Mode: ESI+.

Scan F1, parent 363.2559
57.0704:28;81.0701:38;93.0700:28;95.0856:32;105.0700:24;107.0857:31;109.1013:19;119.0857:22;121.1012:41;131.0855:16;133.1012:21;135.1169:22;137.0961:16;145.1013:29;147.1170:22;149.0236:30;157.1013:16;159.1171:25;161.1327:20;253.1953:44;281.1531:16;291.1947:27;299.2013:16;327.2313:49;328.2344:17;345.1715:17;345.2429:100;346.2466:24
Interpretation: Ion formula C22H35O4+; adduct and structure open. Class: Steroids and steroid derivatives. (p = 1.00). RT = 3.0 min.
Peak assignments: m/z 57.0704 C4H9+; m/z 81.0701 C6H9+; m/z 93.0700 C7H9+; m/z 95.0856 C7H11+; m/z 105.0700 C8H9+; m/z 107.0857 C8H11+; m/z 109.1013 C8H13+; m/z 119.0857 C9H11+; m/z 131.0855 C10H11+; m/z 133.1012 C10H13+; m/z 135.1169 C10H15+; m/z 137.0961 C9H13O+; m/z 145.1013 C11H13+; m/z 147.1170 C11H15+; m/z 149.0236 C8H5O3+; m/z 157.1013 C12H13+; m/z 159.1171 C12H15+; m/z 161.1327 C12H17+; m/z 253.1953 C19H25+; m/z 291.1947 C18H27O3+; m/z 299.2013 C20H27O2+; m/z 327.2313 C22H31O2+; m/z 345.2429 C22H33O3+

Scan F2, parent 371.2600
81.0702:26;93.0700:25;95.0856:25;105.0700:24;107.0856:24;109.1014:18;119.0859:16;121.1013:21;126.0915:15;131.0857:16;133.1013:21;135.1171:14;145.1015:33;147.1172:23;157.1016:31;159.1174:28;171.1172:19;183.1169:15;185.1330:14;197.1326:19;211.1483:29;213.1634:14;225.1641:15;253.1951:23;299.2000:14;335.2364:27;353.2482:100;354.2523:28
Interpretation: No annotation. RT = 3.0 min

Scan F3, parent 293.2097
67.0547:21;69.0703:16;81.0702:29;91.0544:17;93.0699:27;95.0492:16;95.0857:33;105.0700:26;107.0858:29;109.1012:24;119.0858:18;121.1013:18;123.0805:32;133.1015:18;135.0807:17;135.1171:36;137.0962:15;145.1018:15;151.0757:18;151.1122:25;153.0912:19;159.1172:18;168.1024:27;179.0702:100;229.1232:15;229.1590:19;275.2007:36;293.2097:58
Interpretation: Ion formula probably C18H29O3+. (p = 0.71). RT = 3.0 min.
Peak assignments: m/z 67.0547 C5H7+; m/z 69.0703 C5H9+; m/z 81.0702 C6H9+; m/z 91.0544 C7H7+; m/z 93.0699 C7H9+; m/z 95.0492 C6H7O+; m/z 95.0857 C7H11+; m/z 105.0700 C8H9+; m/z 107.0858 C8H11+; m/z 109.1012 C8H13+; m/z 119.0858 C9H11+; m/z 123.0805 C8H11O+; m/z 133.1015 C10H13+; m/z 135.0807 C9H11O+; m/z 135.1171 C10H15+; m/z 137.0962 C9H13O+; m/z 145.1018 C11H13+; m/z 151.0757 C9H11O2+; m/z 151.1122 C10H15O+; m/z 153.0912 C9H13O2+; m/z 159.1172 C12H15+; m/z 179.0702 C10H11O3+; m/z 229.1590 C16H21O+; m/z 275.2007 C18H27O2+; m/z 293.2097 C18H29O3+ precursor

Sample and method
Organism or sample type: Rattus norvegicus
Acquired on: Q Exactive
Study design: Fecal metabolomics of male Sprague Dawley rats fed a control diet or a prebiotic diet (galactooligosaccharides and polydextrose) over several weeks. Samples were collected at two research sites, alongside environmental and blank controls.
Sample: material: feces
Title: ONR RatStudy
